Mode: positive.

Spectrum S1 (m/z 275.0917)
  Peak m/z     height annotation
  105.0336         16 C7H5O+ (C8H10O4 lost)
  150.0915         15
  183.0442         30 C12H7O2+ (C3H8O3 lost)
  187.0755         24 C12H11O2+ (C3H4O3 lost)
  215.0705        100 C13H11O3+ (C2H4O2 lost)
  215.1040         17
  231.0809         19
  247.0966         17 C14H15O4+ (CO lost)
  257.1174         18
  275.0914         30 C15H15O5+ precursor
Annotation: Ion C15H15O5+, likely [M+H]+ of C15H14O5; structure open. It comes off at 436 s.
Ranked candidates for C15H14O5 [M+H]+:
10% COc1cc(-c2cc(C=O)cc(OC)c2O)ccc1O
90% something else

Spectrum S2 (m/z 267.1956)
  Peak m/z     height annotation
  133.1012         11 C10H13+ (C6H14O3 lost)
  147.1168         10 C11H15+ (C5H12O3 lost)
  157.1012         12
  171.1168         13 C13H15+ (C3H12O3 lost)
  173.1325         10 C13H17+ (C3H10O3 lost)
  175.1117         14
  213.1638         85 C16H21+ (3 H2O lost)
  231.1744         35 C16H23O+ (2 H2O lost)
  249.1850         70 C16H25O2+ (H2O lost)
  267.1955        100 C16H27O3+ precursor
Annotation: Ion C16H27O3+, likely [M+H]+ of C16H26O3; structure open. It comes off at 441 s.

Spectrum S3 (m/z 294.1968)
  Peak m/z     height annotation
   83.0858          1   C6H11+
   94.0652          6   C6H8N+
  100.1121          5 C6H14N+ (C13H10N2 lost)
  119.0605         16 C7H7N2+ (C12H17N lost)
  132.0445          1
  195.0919          8 C13H11N2+ (C6H13N lost)
  201.1395          1 C13H17N2+ (C6H7N lost)
  212.1185         22 C13H14N3+ (C6H10 lost)
  276.2328          1
  294.1970        100 C19H24N3+ precursor
Annotation: Ion C19H24N3+, likely [M+H]+ of C19H23N3; structure open. Likely class: Benzene and substituted derivatives. It comes off at 470 s.
Ranked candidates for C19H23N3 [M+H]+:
30% 2-cyclohexyl-1,3-diphenylguanidine, c1ccc(NC(=NC2CCCCC2)Nc2ccccc2)cc1
70% something else

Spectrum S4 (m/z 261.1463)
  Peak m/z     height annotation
   99.0441         15 C5H7O2+ (C9H15NaO lost)
  137.0598          4 C8H9O2+ (C6H13NaO lost)
  143.0704         10 C7H11O3+ (C7H11Na lost)
  201.0911          5
  215.1068          5
  219.1013          4
  229.0858          3
  243.1017          6
  243.1384          4
  261.1455        100 C14H22NaO3+ precursor
Annotation: Composition C14H22NaO3+; not identified further. Another ion of the same compound would help confirm this. It comes off at 448 s.

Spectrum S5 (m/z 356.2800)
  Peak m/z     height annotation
   81.0701         11    C6H9+
   84.0810          6  C5H10N+
   95.0857          3   C7H11+
  123.1170         24   C9H15+
  140.1435         13  C9H18N+
  154.1229          8 C9H16NO+
  162.0666          5
  172.1335          3 C9H18NO2+ (C11H20O2 lost)
  217.1434          3 C11H21O4+ (C9H17N lost)
  356.2805        100 C20H38NO4+ precursor
Annotation: Composition C20H38NO4+; not identified further. Likely class: Fatty Acyls. It comes off at 468 s.

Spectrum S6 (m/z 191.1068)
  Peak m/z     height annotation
  117.0699          3 C9H9+ (C3H6O2 lost)
  131.0856          4 C10H11+ (C2H4O2 lost)
  135.0805          8 C9H11O+ (C3H4O lost)
  145.0649          4 C10H9O+ (C2H6O lost)
  145.1013          9 C11H13+ (CH2O2 lost)
  149.0963          4 C10H13O+ (C2H2O lost)
  163.0754          6 C10H11O2+ (C2H4 lost)
  173.0601          4
  173.0962         16 C12H13O+ (H2O lost)
  191.1061        100 C12H15O2+ precursor
Annotation: Composition C12H15O2+; not identified further. It comes off at 432 s.

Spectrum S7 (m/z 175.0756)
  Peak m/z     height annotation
   91.0543         30 C7H7+ (C4H4O2 lost)
  105.0700          4
  116.0622          4
  119.0857          6 C9H11+ (C2O2 lost)
  129.0700         14 C10H9+ (CH2O2 lost)
  131.0857        100 C10H11+ (CO2 lost)
  147.0442          3
  147.0806          9 C10H11O+ (CO lost)
  157.0650         25 C11H9O+ (H2O lost)
  175.0755         88 C11H11O2+ precursor
Annotation: Composition C11H11O2+; not identified further. It comes off at 451 s.

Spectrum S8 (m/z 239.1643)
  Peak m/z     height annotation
   95.0492         87 C6H7O+ (C8H16O2 lost)
  113.0598        100 C6H9O2+ (C8H14O lost)
  119.0856         42 C9H11+ (C5H12O3 lost)
  121.1013         50
  133.1013         32 C10H13+ (C4H10O3 lost)
  145.1012         34 C11H13+ (C3H10O3 lost)
  161.1326         33 C12H17+ (C2H6O3 lost)
  195.0805         36
  203.1432         44 C14H19O+ (2 H2O lost)
  221.1534         60 C14H21O2+ (H2O lost)
Annotation: Level 3: related to the [M+H]+ ion of 7-methylidene-10-oxo-4-propan-2-ylundec-5-enoic acid, C=C(C=CC(CCC(=O)O)C(C)C)CCC(C)=O, with -CH2 (-14.0157 Da). That gives C14H22O3 ([M+H]+). Treat the relationship as a lead only. It comes off at 433 s.

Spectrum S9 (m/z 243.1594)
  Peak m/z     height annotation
   81.0701         27 C6H9+ (C7H14O4 lost)
   95.0856         36 C7H11+ (C6H12O4 lost)
  119.0857         23 C9H11+ (C4H12O4 lost)
  123.0805         18 C8H11O+ (C5H12O3 lost)
  133.1013         21 C10H13+ (C3H10O4 lost)
  161.1326         86 C12H17+ (CH6O4 lost)
  171.1170         22 C13H15+ (H8O4 lost)
  179.1432         49 C12H19O+ (CH2O2 + H2O lost)
  189.1275         29 C13H17O+ (3 H2O lost)
  243.1577        100 C13H23O4+ precursor
Annotation: Level 3: related to the [M+H]+ ion of Dodecanedioic acid, O=C(O)CCCCCCCCCCC(=O)O, with +C (+12.0000 Da). That gives C13H22O4 ([M+H]+). The scaffold is a hypothesis. It comes off at 469 s.

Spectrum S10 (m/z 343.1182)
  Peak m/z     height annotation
  137.0599         48  C8H9O2+
  151.0392         22 C8H7O3+ (C11H12O3 lost)
  154.1228         16
  177.0547         15 C10H9O3+ (C9H10O3 lost)
  187.0392         28 C11H7O3+ (C8H12O3 lost)
  191.0704         40 C11H11O3+ (C8H8O3 lost)
  219.0655        100 C12H11O4+ (C7H8O2 lost)
  265.0864         15 C17H13O3+ (C2H6O3 lost)
  297.1127         35 C18H17O4+ (CH2O2 lost)
  343.1171         81 C19H19O6+ precursor
Annotation: Composition C19H19O6+; not identified further. It comes off at 436 s.

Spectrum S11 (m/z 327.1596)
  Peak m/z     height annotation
  103.0543          8    C8H7+
  105.0700          6    C8H9+
  131.0493         18 C9H7O+ (C11H16O3 lost)
  133.0649         45 C9H9O+ (C11H14O3 lost)
  135.0806         20 C9H11O+ (C11H12O3 lost)
  137.0599        100 C8H9O2+ (C12H14O2 lost)
  151.0755         12 C9H11O2+ (C11H12O2 lost)
  163.0755         95 C10H11O2+ (C10H12O2 lost)
  295.1326         12 C19H19O3+ (CH4O lost)
  327.1594         11 C20H23O4+ precursor
Annotation: Composition C20H23O4+; not identified further. It comes off at 464 s.
Ranked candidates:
30% Secoisolariciresinol, COc1cc(CC(CO)C(CO)Cc2ccc(O)c(OC)c2)ccc1O as [M+H-2H2O]+
3% COc1ccc2c(c1)CC(C1COc3ccc(OC)cc3C1)CO2 as [M+H]+
67% something else

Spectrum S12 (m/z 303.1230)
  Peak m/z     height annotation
   91.0543          2
  119.0492          3
  137.0599         21 C8H9O2+ (C9H10O3 lost)
  147.0442        100 C9H7O2+ (C8H12O3 lost)
  151.0393          9 C8H7O3+ (C9H12O2 lost)
  151.0755         40 C9H11O2+ (C8H8O3 lost)
  171.0805          3
  179.0704         30 C10H11O3+ (C7H8O2 lost)
  303.1218         11 C17H19O5+ precursor
Annotation: Composition C17H19O5+; not identified further. It comes off at 430 s.

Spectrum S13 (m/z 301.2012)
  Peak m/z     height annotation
   83.0494         12   C5H7O+
  101.0598         27  C5H9O2+
  111.0442         49 C6H7O2+ (C10H22O3 lost)
  129.0547         45 C6H9O3+ (C10H20O2 lost)
  147.0653         30 C6H11O4+ (C10H18O lost)
  197.1173          7 C11H17O3+ (C5H12O2 lost)
  215.1277         10 C11H19O4+ (C5H10O lost)
  283.0971          8
  286.0479          8
  301.2004        100 C16H29O5+ precursor
Annotation: Composition C16H29O5+; not identified further. It comes off at 445 s.

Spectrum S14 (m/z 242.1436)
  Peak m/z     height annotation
   91.0325          3
  186.0809        100 C6H12N5S+ (*Nc1nc(NCC)nc(SC)n1)
  207.1382          2
  242.1428         56 C10H20N5S+ precursor
Annotation: Best structure, with high confidence: Terbutryn, CCNc1nc(NC(C)(C)C)nc(SC)n1 (C10H19N5S, [M+H]+). Likely class: Triazines. It comes off at 447 s.
Ranked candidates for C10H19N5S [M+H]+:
93% Terbutryn, CCNc1nc(NC(C)(C)C)nc(SC)n1
7% something else

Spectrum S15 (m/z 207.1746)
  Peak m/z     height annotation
  105.0700         57 C8H9+ (C6H14O lost)
  107.0856         52 C8H11+ (C6H12O lost)
  119.0857         61 C9H11+ (C5H12O lost)
  133.1013         74 C10H13+ (C4H10O lost)
  135.1169         65 C10H15+ (C4H8O lost)
  147.1170         81 C11H15+ (C3H8O lost)
  161.0963         79
  189.0913         76
  189.1640        100 C14H21+ (H2O lost)
  207.1745         67 C14H23O+ precursor
Annotation: Composition C14H23O+; not identified further. It comes off at 454 s.

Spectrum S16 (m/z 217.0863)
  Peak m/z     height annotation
  143.0857          7 C11H11+ (C2H2O3 lost)
  145.0650          7 C10H9O+ (C3H4O2 lost)
  147.0806         22 C10H11O+ (C3H2O2 lost)
  149.0599          6 C9H9O2+ (C4H4O lost)
  157.0650         15 C11H9O+ (C2H4O2 lost)
  171.0807         24 C12H11O+ (CH2O2 lost)
  175.0755         21 C11H11O2+ (C2H2O lost)
  189.0910          9 C12H13O2+ (CO lost)
  199.0759         38 C13H11O2+ (H2O lost)
  217.0859        100 C13H13O3+ precursor
Annotation: Composition C13H13O3+; not identified further. It comes off at 436 s.

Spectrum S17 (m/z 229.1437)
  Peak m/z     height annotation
   81.0701         27 C6H9+ (C6H12O4 lost)
  105.0699         19 C8H9+ (C4H12O4 lost)
  119.0856         17 C9H11+ (C3H10O4 lost)
  121.1012         14
  123.1168         23 C9H15+ (C3H6O4 lost)
  147.1169        100 C11H15+ (CH6O4 lost)
  157.1013         18 C12H13+ (H8O4 lost)
  165.1275         46 C11H17O+ (CH2O2 + H2O lost)
  175.1118         23 C12H15O+ (3 H2O lost)
  229.1434         97 C12H21O4+ precursor
Annotation: Level 3: C12H20O4 | [M+H]+ | FA 12:2;O2 or isomer. The places of the oxygens and of any double bond are not determined. Class: fatty acid. It comes off at 415 s.

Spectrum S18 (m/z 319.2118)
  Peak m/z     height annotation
   83.0493         12   C5H7O+
  101.0598         62  C5H9O2+
  111.0441         81  C6H7O2+
  129.0547         88 C6H9O3+ (C10H22O3 lost)
  147.0652         75 C6H11O4+ (C10H20O2 lost)
  179.1067          7
  197.1172         12
  215.1280        100 C11H19O4+ (C5H12O2 lost)
  255.0900          6
  301.2013         84 C16H29O5+ (H2O lost)
Annotation: Ion C16H31O6+, likely [M+H]+ of C16H30O6; structure open. Likely class: Fatty Acyls. It comes off at 445 s.
Ranked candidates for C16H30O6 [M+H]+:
21% bis(3-hydroxy-2,2-dimethylpropyl) hexanedioate, CC(C)(CO)COC(=O)CCCCC(=O)OCC(C)(C)CO
5% bis(5-hydroxypentyl) hexanedioate, O=C(CCCCC(=O)OCCCCCO)OCCCCCO
74% something else

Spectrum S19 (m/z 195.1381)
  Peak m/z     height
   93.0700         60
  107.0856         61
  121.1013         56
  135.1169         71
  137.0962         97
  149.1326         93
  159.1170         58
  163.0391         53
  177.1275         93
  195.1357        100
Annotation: Not annotated. It comes off at 413 s.

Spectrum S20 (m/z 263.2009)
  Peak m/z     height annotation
   95.0856         19 C7H11+ (C10H16O2 lost)
  107.0856         31 C8H11+ (C9H16O2 lost)
  119.0856         19 C9H11+ (C8H16O2 lost)
  121.1013         25
  149.0962         26 C10H13O+ (C7H14O lost)
  167.1068         48 C10H15O2+ (C7H12 lost)
  187.1483         19 C14H19+ (C3H8O2 lost)
  203.1431         16 C14H19O+ (C3H8O lost)
  245.1903         37 C17H25O+ (H2O lost)
  263.2010        100 C17H27O2+ precursor
Annotation: Composition C17H27O2+; not identified further. It comes off at 431 s.

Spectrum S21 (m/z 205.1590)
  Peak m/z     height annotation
   81.0701         25 C6H9+ (C8H12O lost)
   95.0856         24 C7H11+ (C7H10O lost)
  107.0856         29 C8H11+ (C6H10O lost)
  121.1013         37
  131.0856         52 C10H11+ (C4H10O lost)
  145.1013         83 C11H13+ (C3H8O lost)
  149.0962         32 C10H13O+ (C4H8 lost)
  177.1639         47 C13H21+ (CO lost)
  187.1482         42 C14H19+ (H2O lost)
  205.1586        100 C14H21O+ precursor
Annotation: Composition C14H21O+; not identified further. It comes off at 454 s.

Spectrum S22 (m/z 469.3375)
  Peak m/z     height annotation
   87.0443          7  C4H7O2+
  101.0599         18  C5H9O2+
  103.0755        100 C5H11O2+
  107.0855          6   C8H11+
  115.0756         16 C6H11O2+
  117.0911         70 C6H13O2+
  161.1173         37 C8H17O3+
  175.1330         14 C9H19O3+
  219.1590         12 C11H23O4+
  321.0952         14
Annotation: Ion C23H49O9+, likely [M+H]+ of C23H48O9; structure open. It comes off at 421 s.
Ranked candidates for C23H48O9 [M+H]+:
10% CCOCC(O)COC(C)COC(C)COC(C)COC(C)COC(C)COC(C)CO
9% CC(O)COC(C)COC(C)COC(C)COC(C)COC(C)COC(C)COCCO (in silico)
7% CC(CO)OCC(C)OCC(C)OCC(C)OCC(C)OCC(C)OCC(C)OCCO (in silico)
74% something else

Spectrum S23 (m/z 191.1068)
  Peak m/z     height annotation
  105.0700          4 C8H9+ (C4H6O2 lost)
  131.0857          6 C10H11+ (C2H4O2 lost)
  135.0806          6 C9H11O+ (C3H4O lost)
  145.0649          6 C10H9O+ (C2H6O lost)
  145.1014         12 C11H13+ (CH2O2 lost)
  149.0963          8 C10H13O+ (C2H2O lost)
  163.0755          7 C10H11O2+ (C2H4 lost)
  173.0963         22 C12H13O+ (H2O lost)
  173.1321          5
  191.1062        100 C12H15O2+ precursor
Annotation: Composition C12H15O2+; not identified further. It comes off at 453 s.

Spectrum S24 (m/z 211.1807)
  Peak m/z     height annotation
   96.0808         15 C6H10N+ (C6H13NO lost)
   98.0965          2
   99.0805         14 C6H11O+ (C6H12N2 lost)
  113.1073        100 C6H13N2+ (C6H10O lost)
  151.1118          2
  193.1222          2
  211.1806         31 C12H23N2O+ precursor
Annotation: Ion C12H23N2O+, likely [M+H]+ of C12H22N2O; structure open. It comes off at 413 s.
Ranked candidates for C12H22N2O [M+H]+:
34% N-(5-cyanopentyl)hexanamide, CCCCCC(=O)NCCCCCC#N
4% CC(C)(C)CC(=O)N1CCC2CNCC21
4% N-(cyclohexylideneamino)hexanamide, CCCCCC(=O)NN=C1CCCCC1
58% something else

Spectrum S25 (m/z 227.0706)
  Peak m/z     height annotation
   81.0701          3
   95.0856          3
  107.0856          3
  121.1013          3
  133.0285         23 C8H5O2+ (C6H6O lost)
  153.0700          5 C12H9+ (C2H2O3 lost)
  181.0650         40 C13H9O+ (CH2O2 lost)
  209.0600        100 C14H9O2+ (H2O lost)
  209.1530          4
  227.0704         13 C14H11O3+ precursor
Annotation: Ion C14H11O3+, likely [M+H]+ of C14H10O3; structure open. It comes off at 462 s.

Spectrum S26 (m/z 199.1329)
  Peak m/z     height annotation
   79.0544         27 C6H7+ (C5H12O3 lost)
   81.0701         29 C6H9+ (C5H10O3 lost)
   83.0857         24 C6H11+ (C5H8O3 lost)
   93.0700         54 C7H9+ (C4H10O3 lost)
   95.0856         34 C7H11+ (C4H8O3 lost)
   97.0648         48 C6H9O+ (C5H10O2 lost)
  107.0856         58 C8H11+ (C3H8O3 lost)
  109.1012         18 C8H13+ (C3H6O3 lost)
  135.1168        100 C10H15+ (CH2O2 + H2O lost)
  153.1274         25 C10H17O+ (CH2O2 lost)
Annotation: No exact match. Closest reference: 10-Hydroxydecanoic acid, O=C(O)CCCCCCCCCO ([M+H-H2O]+ 171.1380), shifted by +27.9949 (+CO). That gives C11H19O3+. The scaffold is a hypothesis. It comes off at 424 s.

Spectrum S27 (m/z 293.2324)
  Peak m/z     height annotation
   81.0701         14    C6H9+
   83.0857         34   C6H11+
   95.0857         17 C7H11+ (C8H22O5 lost)
  101.0962         95 C6H13O+ (C9H20O4 lost)
  107.0856         16 C8H11+ (C7H22O5 lost)
  117.0911        100 C6H13O2+ (C9H20O3 lost)
  159.1379         18 C9H19O2+ (C6H14O3 lost)
  275.1652         24
  275.2262         14
  293.2310         68 C15H33O5+ precursor
Annotation: Ion C15H33O5+, likely [M+H]+ of C15H32O5; structure open. It comes off at 448 s.

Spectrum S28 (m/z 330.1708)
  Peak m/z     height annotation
  102.0550         35 C4H8NO2+
  107.0492          8   C7H7O+
  119.0604          3
  129.0911          3
  135.0805        100 C9H11O+ (C10H13NO3 lost)
  136.0870         22
  195.0915          2
  212.1185          5
  302.1750          2
  330.1723          8 C19H24NO4+ precursor
Annotation: Ion C19H24NO4+, likely [M+H]+ of C19H23NO4; structure open. Likely class: Benzene and substituted derivatives. It comes off at 432 s.
Ranked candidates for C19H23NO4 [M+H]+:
20% CC(C)(c1ccc(O)cc1)c1ccc(OCC(O)CNC=O)cc1 (in silico)
80% something else

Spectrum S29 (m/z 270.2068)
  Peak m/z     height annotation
   83.0857          7 C6H11+ (C9H17NO3 lost)
   98.0965          3
  100.1122         14 C6H14N+ (C9H14O3 lost)
  107.0856          5 C8H11+ (C7H17NO3 lost)
  124.1123         15 C8H14N+ (C7H14O3 lost)
  125.0963          3
  152.1071         21 C9H14NO+ (C6H14O2 lost)
  170.1177        100 C9H16NO2+ (C6H12O lost)
  252.1962         36 C15H26NO2+ (H2O lost)
  270.2067          9 C15H28NO3+ precursor
Annotation: Ion C15H28NO3+, likely [M+H]+ of C15H27NO3; structure open. It comes off at 450 s.

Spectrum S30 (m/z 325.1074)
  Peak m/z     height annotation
   81.0701          5    C6H9+
   93.0701          4    C7H9+
   95.0857          5   C7H11+
  107.0857          7   C8H11+
  127.1119          5
  139.0756          4 C8H11O2+ (C11H6O3 lost)
  151.0392        100 C8H7O3+ (C11H10O2 lost)
  163.0393          4 C9H7O3+ (C10H10O2 lost)
  201.0543         30 C12H9O3+ (C7H8O2 lost)
  325.1073         17 C19H17O5+ precursor
Annotation: Composition C19H17O5+; not identified further. It comes off at 471 s.

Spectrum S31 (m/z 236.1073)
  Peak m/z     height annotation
  116.0495          1 C8H6N+ (C8H8O lost)
  160.1206          2
  167.0858         23 C13H11+ (C3H3NO lost)
  193.0886          2
  194.0967         24 C14H12N+ (C2H2O lost)
  195.0807         11 C14H11O+ (C2H3N lost)
  200.1518          2
  218.1607          2
  218.1907          2
  236.1073        100 C16H14NO+ precursor
Annotation: Composition C16H14NO+; not identified further. It comes off at 464 s.

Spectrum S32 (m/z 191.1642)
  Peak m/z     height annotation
   85.1013         96 C6H13+ (C4H10O3 lost)
   89.0597        100 C4H9O2+ (C6H14O lost)
  107.0703         43 C4H11O3+ (C6H12 lost)
  135.0804          9
  145.0648          5
  145.1012          9
  148.0519         12
  149.0962          8
  163.0753          7
  173.0961         58
Annotation: Ion C10H23O3+, likely [M+H]+ of C10H22O3; structure open. Likely class: Organooxygen compounds. It comes off at 444 s.
Ranked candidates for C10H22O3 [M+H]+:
29% 2-[2-(Hexyloxy)ethoxy]ethanol, CCCCCCOCCOCCO
4% 2-[2-(3-methylpentoxy)ethoxy]ethanol, CCC(C)CCOCCOCCO
67% something else

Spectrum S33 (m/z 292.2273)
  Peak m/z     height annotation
   93.0699          3 C7H9+ (C11H21NO2 lost)
  107.0855          2 C8H11+ (C10H19NO2 lost)
  123.1169          4 C9H15+ (C9H15NO2 lost)
  133.1013          3 C10H13+ (C8H17NO2 lost)
  151.1119          2 C10H15O+ (C8H15NO lost)
  183.1380          2 C11H19O2+ (C7H11N lost)
  246.2214          2 C17H28N+ (CH2O2 lost)
  274.1583          1
  274.2167         34 C18H28NO+ (H2O lost)
  292.2272        100 C18H30NO2+ precursor
Annotation: Ion C18H30NO2+, likely [M+H]+ of C18H29NO2; structure open. It comes off at 441 s.

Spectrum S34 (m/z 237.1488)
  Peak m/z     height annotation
   81.0700          7 C6H9+ (C8H12O3 lost)
   83.0493         15
  111.0441        100 C6H7O2+ (C8H14O lost)
  119.0856         15 C9H11+ (C5H10O3 lost)
  121.1012         20
  133.1012          8 C10H13+ (C4H8O3 lost)
  159.1169         18 C12H15+ (C2H6O3 lost)
  177.1273          7 C12H17O+ (C2H4O2 lost)
  219.1380         16 C14H19O2+ (H2O lost)
  237.1449         14
Annotation: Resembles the [M+H]+ spectrum of 7-methylidene-10-oxo-4-propan-2-ylundec-5-enoic acid (C=C(C=CC(CCC(=O)O)C(C)C)CCC(C)=O, m/z 253.1798); the precursor differs by -CH4. Ion C14H21O3+, neutral C14H20O3. The link is tentative. It comes off at 418 s.

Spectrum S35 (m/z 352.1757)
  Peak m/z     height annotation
   93.0700          5    C7H9+
  101.0599          3
  121.0649          7   C8H9O+
  137.0598          4
  148.1121          3
  166.0626          4
  167.0704         16 C9H11O3+ (C9H15NO3 lost)
  181.0861        100 C10H13O3+ (C8H13NO3 lost)
  207.1593          3
  335.1495         26 C18H23O6+ (NH3 lost)
Annotation: Ion C18H26NO6+, likely [M+NH4]+ of C18H22O6; structure open. Likely class: Stilbenes. It comes off at 447 s.

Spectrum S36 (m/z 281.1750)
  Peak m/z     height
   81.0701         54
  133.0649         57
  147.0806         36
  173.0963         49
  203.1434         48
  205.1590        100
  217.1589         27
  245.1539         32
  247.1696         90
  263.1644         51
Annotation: Unassigned. It comes off at 447 s.

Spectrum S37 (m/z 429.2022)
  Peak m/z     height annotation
  100.0394          5 C4H6NO2+
  102.0551         54 C4H8NO2+
  135.0805         39  C9H11O+
  147.0805          6 C10H11O+
  161.0963         11 C11H13O+
  173.0963         34 C12H13O+
  234.1128        100 C13H16NO3+ (C10H13NO3 lost)
  401.2075         15 C22H29N2O5+ (CO lost)
  411.1917         12 C23H27N2O5+ (H2O lost)
  429.2012         18 C23H29N2O6+ precursor
Annotation: Ion C23H29N2O6+, likely [M+H]+ of C23H28N2O6; structure open. It comes off at 437 s.
Ranked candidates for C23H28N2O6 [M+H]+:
15% CC(C)(c1ccc(OCC(O)CNC=O)cc1)c1ccc(OCC2CNC(=O)O2)cc1 (in silico)
85% something else

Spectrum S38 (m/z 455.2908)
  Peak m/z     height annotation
  132.0809          2  C9H10N+
  190.1226          1 C12H16NO+
  211.1231          1 C14H15N2+
  246.1491          3 C15H20NO2+
  339.2071         11 C21H27N2O2+ (C6H12O2 lost)
  379.2382          3 C24H31N2O2+ (C3H8O2 lost)
  385.2488          1 C23H33N2O3+ (C4H6O lost)
  397.2490         12 C24H33N2O3+ (C3H6O lost)
  437.2801          2 C27H37N2O3+ (H2O lost)
  455.2910        100 C27H39N2O4+ precursor
Annotation: Ion C27H39N2O4+, likely [M+H]+ of C27H38N2O4; structure open. It comes off at 433 s.

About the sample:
Source given for the study: environmental samples
Instrument: Q Exactive
Material: aerosol filter extract
Dataset: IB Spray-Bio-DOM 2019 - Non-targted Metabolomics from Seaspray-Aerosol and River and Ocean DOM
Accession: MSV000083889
